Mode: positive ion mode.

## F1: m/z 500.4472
93.0700: 12% (C7H9+)
105.0700: 13% (C8H9+)
119.0858: 21% (C9H11+)
131.0858: 27% (C10H11+)
145.1015: 31% (C11H13+)
159.1172: 15% (C12H15+)
187.1485: 100% (C14H19+)
204.1751: 39% (C14H22N+)
219.1750: 15% (C15H23O+)
236.2011: 13% (C15H26NO+)
Best ion formula, uncertain: C33H58NO2+. Estimated probability 0.56. Retention time: 667 s.

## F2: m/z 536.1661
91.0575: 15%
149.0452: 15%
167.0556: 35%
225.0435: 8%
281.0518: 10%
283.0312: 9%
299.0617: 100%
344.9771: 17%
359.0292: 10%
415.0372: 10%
No annotation. Retention time: 727 s.

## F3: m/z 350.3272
85.1013: 17% (C6H13+)
89.0599: 100%
107.0705: 4%
115.9557: 2%
133.0862: 31%
151.0968: 92% (C6H15O4+)
159.8240: 2%
333.2999: 14% (C19H41O4+ loss of NH3)
Likely formula C19H40O4 ([M+NH4]+, ion C19H44NO4+). Estimated probability 0.93. Retention time: 668 s.
Possible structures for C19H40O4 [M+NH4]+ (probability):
2-[2-(2-tridecoxyethoxy)ethoxy]ethanol, CCCCCCCCCCCCCOCCOCCOCCO: 0.50
2-[2-(2-tridecan-2-yloxyethoxy)ethoxy]ethanol, CCCCCCCCCCCC(C)OCCOCCOCCO: 0.09
not listed: 0.41

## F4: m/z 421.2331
80.9480: 2%
90.9767: 2%
141.0891: 1% (C6H14NaO2+)
146.9819: 34% (C2H5NaO4P+)
158.9644: 1%
203.0446: 6% (C6H13NaO4P+)
216.9230: 1%
221.0552: 11% (C6H15NaO5P+)
321.1438: 31% (C12H27NaO6P+)
421.2330: 100% (C18H39NaO7P+ precursor)
Likely formula C18H39O7P ([M+Na]+, ion C18H39NaO7P+). Likely class: Organic phosphoric acids and derivatives. Estimated probability 1.00. Retention time: 625 s.
Possible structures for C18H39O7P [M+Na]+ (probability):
Tri(butoxyethyl)phosphate, CCCCOCCOP(=O)(OCCOCCCC)OCCOCCCC: 0.17
not listed: 0.83

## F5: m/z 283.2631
81.0701: 92% (C6H9+)
83.0857: 85% (C6H11+)
85.1013: 61% (C6H13+)
95.0856: 100% (C7H11+)
97.1013: 84% (C7H13+)
107.0856: 62% (C8H11+)
121.1013: 87% (C9H13+)
135.1169: 85% (C10H15+)
149.1327: 72% (C11H17+)
247.2421: 75% (C18H31+ loss of 2 H2O)
Likely formula C18H34O2 ([M+H]+, ion C18H35O2+). Estimated probability 0.84. Retention time: 638 s.

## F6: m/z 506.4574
81.0700: 5% (C6H9+)
83.0857: 2%
95.0858: 6% (C7H11+)
109.1014: 2%
121.1012: 2%
182.1545: 2%
210.1856: 100% (C13H24NO+)
214.1804: 3%
242.2117: 96% (C14H28NO2+)
474.4326: 7% (C31H56NO2+ loss of CH4O)
The ion is C32H60NO3+. Estimated probability 0.97. Retention time: 659 s.

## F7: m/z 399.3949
83.0858: 3%
100.1122: 67% (C6H14N+)
117.1387: 17% (C6H17N2+)
364.3575: 10% (C24H46NO+ loss of H2O + NH3)
381.3844: 100% (C24H49N2O+ loss of H2O)
399.3946: 58% (C24H51N2O2+ precursor)
Likely formula C24H50N2O2 ([M+H]+, ion C24H51N2O2+). Estimated probability 0.99. Retention time: 565 s.
Possible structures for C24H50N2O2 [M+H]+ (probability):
N-(6-aminohexyl)-12-hydroxyoctadecanamide, CCCCCCC(O)CCCCCCCCCCC(=O)NCCCCCCN: 0.30
CCCCCCCCCCCCCCCC(O)CC(=O)NCCCCCCN (in silico): 0.04
CCCCCCCCC(O)CCCCCCCCC(=O)NCCCCCCN (in silico): 0.03
not listed: 0.63

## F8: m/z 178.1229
88.0217: 2%
91.0544: 16% (C7H7+ loss of C4H9NO)
119.0494: 47% (C8H7O+ loss of C3H9N)
178.1230: 100% (C11H16NO+ precursor)
The ion is C11H16NO+. Estimated probability 1.00. Retention time: 39 s.
Possible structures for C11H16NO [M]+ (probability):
trimethyl(phenacyl)azanium, C[N+](C)(C)CC(=O)c1ccccc1: 0.51
not listed: 0.49

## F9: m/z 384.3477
81.0701: 18% (C6H9+)
83.0858: 26% (C6H11+)
95.0857: 19% (C7H11+)
97.1014: 28% (C7H13+)
109.1013: 13% (C8H13+)
111.1170: 14% (C8H15+)
135.1171: 17% (C10H15+)
303.3045: 26% (C22H39+ loss of CH7NO3)
321.3154: 34% (C22H41O+ loss of CH5NO2)
338.3420: 100% (C22H44NO+ loss of CH2O2)
Likely formula C23H45NO3 ([M+H]+, ion C23H46NO3+). Estimated probability 0.98. Retention time: 687 s.
Possible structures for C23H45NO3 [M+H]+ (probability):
23-amino-23-oxotricosanoic acid, NC(=O)CCCCCCCCCCCCCCCCCCCCCC(=O)O: 0.14
not listed: 0.86

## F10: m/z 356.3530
81.0702: 23% (C6H9+)
83.0859: 39% (C6H11+)
95.0858: 26% (C7H11+)
97.1013: 42% (C7H13+)
111.1170: 19% (C8H15+)
121.1014: 19% (C9H13+)
135.1169: 20% (C10H15+)
303.3034: 26%
321.3161: 43% (C22H41O+ loss of H2O + NH3)
338.3424: 100% (C22H44NO+ loss of H2O)
The ion is C22H46NO2+. Estimated probability 1.00. Retention time: 669 s.

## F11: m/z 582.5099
81.0702: 7% (C6H9+)
90.0551: 100% (C3H8NO2+)
95.0857: 7% (C7H11+)
97.1013: 5% (C7H13+)
135.1168: 6% (C10H15+)
233.2270: 7% (C17H29+)
280.2638: 6% (C18H34NO+)
282.2797: 13% (C18H36NO+)
340.2852: 41% (C20H38NO3+)
358.2958: 14% (C20H40NO4+)
Likely formula C35H67NO5 ([M+H]+, ion C35H68NO5+). Likely class: Carboxylic acids and derivatives. Estimated probability 0.98. Retention time: 660 s.
Possible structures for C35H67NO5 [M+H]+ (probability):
COC(=O)CNC(=O)CC(CCCCCCCCCCCC(C)C)OC(=O)CCCCCCCCCCCC(C)C (in silico): 0.20
not listed: 0.80

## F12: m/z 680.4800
327.0781: 16% (C18H16O4P+)
383.1411: 33% (C22H24O4P+)
439.2039: 59% (C26H32O4P+)
495.2665: 100% (C30H40O4P+)
551.3292: 43% (C34H48O4P+)
607.3923: 37% (C38H56O4P+ loss of C4H11N)
648.4231: 2%
663.4545: 22% (C42H64O4P+ loss of NH3)
Tris(2,4-di-tert-butylphenyl)phosphate, CC(C)(C)c1ccc(OP(=O)(Oc2ccc(C(C)(C)C)cc2C(C)(C)C)Oc2ccc(C(C)(C)C)cc2C(C)(C)C)c(C(C)(C)C)c1 or a close isomer (C42H63O4P, [M+NH4]+). Likely class: Organic phosphoric acids and derivatives. Estimated probability 0.92. Retention time: 782 s.
Possible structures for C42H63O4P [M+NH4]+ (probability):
Tris(2,4-di-tert-butylphenyl)phosphate, CC(C)(C)c1ccc(OP(=O)(Oc2ccc(C(C)(C)C)cc2C(C)(C)C)Oc2ccc(C(C)(C)C)cc2C(C)(C)C)c(C(C)(C)C)c1: 0.42
not listed: 0.58

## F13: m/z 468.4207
93.0700: 5% (C7H9+)
107.0857: 6% (C8H11+)
110.0964: 9% (C7H12N+)
131.0858: 7% (C10H11+)
145.1016: 13% (C11H13+)
159.1171: 6% (C12H15+)
161.1325: 7% (C12H17+)
187.1484: 100% (C14H19+)
204.1750: 28% (C14H22N+)
468.4253: 13% (C32H54NO+ precursor)
The ion is C32H54NO+. Another ion of the same compound would help confirm this. Estimated probability 0.94. Retention time: 668 s.

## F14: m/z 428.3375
81.0702: 54% (C6H9+)
83.0857: 45% (C6H11+)
95.0857: 66% (C7H11+)
97.1013: 46% (C7H13+)
109.1014: 39% (C8H13+)
121.1013: 23% (C9H13+)
123.1169: 25% (C9H15+)
301.2889: 40% (C22H37+)
319.2998: 100% (C22H39O+)
336.3262: 66% (C22H42NO+ loss of C2H4O4)
The ion is C24H46NO5+. Estimated probability 0.96. Retention time: 652 s.

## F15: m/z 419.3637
105.0700: 77% (C8H9+)
117.0700: 30% (C9H9+)
122.0967: 7% (C8H12N+)
131.0857: 36% (C10H11+)
145.1013: 14% (C11H13+)
355.2997: 13% (C25H39O+ loss of CH8N2O)
367.2990: 6%
384.3267: 100% (C26H42NO+ loss of H2O + NH3)
401.3530: 28% (C26H45N2O+ loss of H2O)
419.3612: 8% (C26H47N2O2+ precursor)
Likely formula C26H46N2O2 ([M+H]+, ion C26H47N2O2+). Estimated probability 0.85. Retention time: 570 s.

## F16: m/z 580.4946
81.0701: 4%
83.0857: 8% (C6H11+)
90.0551: 100% (C3H8NO2+)
107.0857: 3%
109.1014: 4%
121.1013: 3%
135.1173: 7% (C10H15+)
237.2212: 15% (C16H29O+)
326.2687: 41% (C19H36NO3+)
344.2797: 18% (C19H38NO4+)
Likely formula C35H65NO5 ([M+H]+, ion C35H66NO5+). Estimated probability 0.98. Retention time: 682 s.
Possible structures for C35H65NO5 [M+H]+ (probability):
COC(=O)CNC(=O)CC(CCCCCCCCCCCC(C)C)OC(=O)CCC=CCCCCCCCC(C)C: 0.16
not listed: 0.84

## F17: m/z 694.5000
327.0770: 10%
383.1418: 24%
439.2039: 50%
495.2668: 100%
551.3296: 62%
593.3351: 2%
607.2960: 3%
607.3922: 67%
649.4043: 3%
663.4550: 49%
No annotation. Retention time: 665 s.

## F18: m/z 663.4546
327.0782: 28%
383.1411: 43% (C22H24O4P+)
439.2038: 61% (C26H32O4P+)
495.2664: 100% (C30H40O4P+)
551.3290: 58% (C34H48O4P+)
607.3918: 34% (C38H56O4P+ loss of C4H8)
663.4521: 7% (C42H64O4P+ precursor)
[M+H]+, C42H63O4P, CC(C)(C)c1ccc(OP(=O)(Oc2ccc(C(C)(C)C)cc2C(C)(C)C)Oc2ccc(C(C)(C)C)cc2C(C)(C)C)c(C(C)(C)C)c1, Tris(2,4-di-tert-butylphenyl)phosphate [level 2]. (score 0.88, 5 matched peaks). Retention time: 647 s.

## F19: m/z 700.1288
470.8999: 4%
470.9940: 4%
482.9370: 12%
484.9178: 12%
512.9504: 100% (C17H8BrF2N4O8+)
516.9412: 3%
530.9613: 7%
544.9734: 12% (C16H10BrF2N7O8+•)
558.9913: 12% (C17H12BrF2N7O8+•)
562.9892: 3%
Formula only (level 4): C25H28BrF2N9O8, [M+H]+. Retention time: 623 s.

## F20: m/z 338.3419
81.0701: 38% (C6H9+)
83.0858: 66% (C6H11+)
95.0858: 28% (C7H11+)
97.1013: 50% (C7H13+)
109.1013: 27% (C8H13+)
111.1170: 31% (C8H15+)
135.1167: 26% (C10H15+)
303.3046: 37% (C22H39+ loss of H2O + NH3)
321.3157: 51% (C22H41O+ loss of NH3)
338.3419: 100% (C22H44NO+ precursor)
The ion is C22H44NO+. Estimated probability 1.00. Retention time: 687 s.

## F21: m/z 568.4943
81.0701: 4% (C6H9+)
83.0858: 5% (C6H11+)
90.0551: 100% (C3H8NO2+)
97.1017: 7% (C7H13+)
121.1010: 8% (C9H13+)
135.1171: 6% (C10H15+)
237.2218: 12% (C16H29O+)
294.2428: 5% (C18H32NO2+)
326.2693: 44% (C19H36NO3+)
344.2799: 17% (C19H38NO4+)
The ion is C34H66NO5+. Estimated probability 1.00. Retention time: 732 s.

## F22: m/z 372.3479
81.0700: 53% (C6H9+)
83.0858: 96% (C6H11+)
90.9767: 53%
95.0856: 59% (C7H11+)
97.1013: 100% (C7H13+)
109.1011: 38% (C8H13+)
111.1170: 57% (C8H15+)
283.2633: 60% (C18H35O2+ loss of C4H11NO)
319.3001: 53% (C22H39O+ loss of 2 H2O + NH3)
355.3214: 37% (C22H43O3+ loss of NH3)
The ion is C22H46NO3+. Estimated probability 0.94. Retention time: 629 s.

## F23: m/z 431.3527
151.0757: 26% (C9H11O2+)
165.0547: 11% (C9H9O3+)
165.0911: 9% (C10H13O2+)
167.0706: 100% (C9H11O3+)
179.0708: 7% (C10H11O3+)
189.0912: 8% (C12H13O2+)
193.0861: 13% (C11H13O3+)
207.1019: 18% (C12H15O3+)
221.1179: 7% (C13H17O3+)
431.3520: 38% (C28H47O3+ precursor)
The ion is C28H47O3+. Estimated probability 0.99. Retention time: 680 s.

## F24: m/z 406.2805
100.9230: 10%
127.8270: 9%
129.0184: 81% (C5H5O4+)
185.0814: 100% (C9H13O4+)
191.1091: 10%
259.1550: 15% (C13H23O5+)
278.1452: 13%
Likely formula C20H36O7 ([M+NH4]+, ion C20H40NO7+). Estimated probability 0.97. Retention time: 632 s.
Possible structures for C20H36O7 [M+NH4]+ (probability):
CCCCCCOC(=O)C(O)(CC(=O)OCCCC)CC(=O)OCCCC: 0.28
CCCCCCOC(=O)CC(O)(CC(=O)OCCCC)C(=O)OCCCC (in silico): 0.15
tributyl 2-ethoxypropane-1,2,3-tricarboxylate, CCCCOC(=O)CC(CC(=O)OCCCC)(OCC)C(=O)OCCCC: 0.04
not listed: 0.53

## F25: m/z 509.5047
226.2166: 7% (C14H28NO+)
253.2638: 29% (C16H33N2+)
254.2481: 99% (C16H32NO+)
271.2743: 21% (C16H35N2O+)
281.2951: 24% (C18H37N2+)
282.2791: 100% (C18H36NO+)
299.3057: 19% (C18H39N2O+)
310.3111: 7% (C20H40NO+)
509.4974: 11%
Likely formula C32H64N2O2 ([M+H]+, ion C32H65N2O2+). Estimated probability 0.94. Retention time: 710 s.
Possible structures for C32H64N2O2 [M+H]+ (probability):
N-[2-(tetradecanoylamino)ethyl]hexadecanamide, CCCCCCCCCCCCCCCC(=O)NCCNC(=O)CCCCCCCCCCCCC: 0.50
not listed: 0.50

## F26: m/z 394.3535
85.1016: 18% (C6H13+)
89.0599: 100%
107.0704: 4% (C4H11O3+)
133.0865: 38%
151.0968: 5% (C6H15O4+)
177.1130: 10%
195.1232: 51% (C8H19O5+)
227.2015: 5%
377.3284: 41%
394.3541: 6% (C21H48NO5+ precursor)
Likely formula C21H44O5 ([M+NH4]+, ion C21H48NO5+). Estimated probability 0.94. Retention time: 668 s.
Possible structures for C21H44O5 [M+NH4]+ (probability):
2-[2-[2-(2-tridecoxyethoxy)ethoxy]ethoxy]ethanol, CCCCCCCCCCCCCOCCOCCOCCOCCO: 0.13
2-[2-[2-(2-tridecan-7-yloxyethoxy)ethoxy]ethoxy]ethanol, CCCCCCC(CCCCCC)OCCOCCOCCOCCO: 0.06
CCCCCCCCCCCC(C)OCCOCCOCCOCCO (in silico): 0.04
not listed: 0.77

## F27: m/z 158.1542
97.0077: 1%
102.0915: 37% (C5H12NO+ loss of C4H8)
106.9922: 2%
116.1069: 1%
125.0026: 3%
158.1542: 100% (C9H20NO+ precursor)
Likely formula C9H19NO ([M+H]+, ion C9H20NO+). Estimated probability 0.90. Retention time: 484 s.

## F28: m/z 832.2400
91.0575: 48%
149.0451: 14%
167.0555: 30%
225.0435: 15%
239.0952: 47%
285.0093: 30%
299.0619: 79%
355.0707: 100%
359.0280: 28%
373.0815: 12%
No confident match or formula. Retention time: 658 s.

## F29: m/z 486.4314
93.0702: 19% (C7H9+)
105.0700: 20% (C8H9+)
110.0967: 74% (C7H12N+)
131.0860: 25% (C10H11+)
145.1015: 40% (C11H13+)
161.1328: 32% (C12H17+)
187.1485: 100% (C14H19+)
204.1750: 20% (C14H22N+)
205.1594: 19% (C14H21O+)
222.1858: 76% (C14H24NO+)
The ion is C32H56NO2+. Estimated probability 0.98. Retention time: 669 s.

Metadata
Instrument: Q Exactive
This injection: run type: blank
Data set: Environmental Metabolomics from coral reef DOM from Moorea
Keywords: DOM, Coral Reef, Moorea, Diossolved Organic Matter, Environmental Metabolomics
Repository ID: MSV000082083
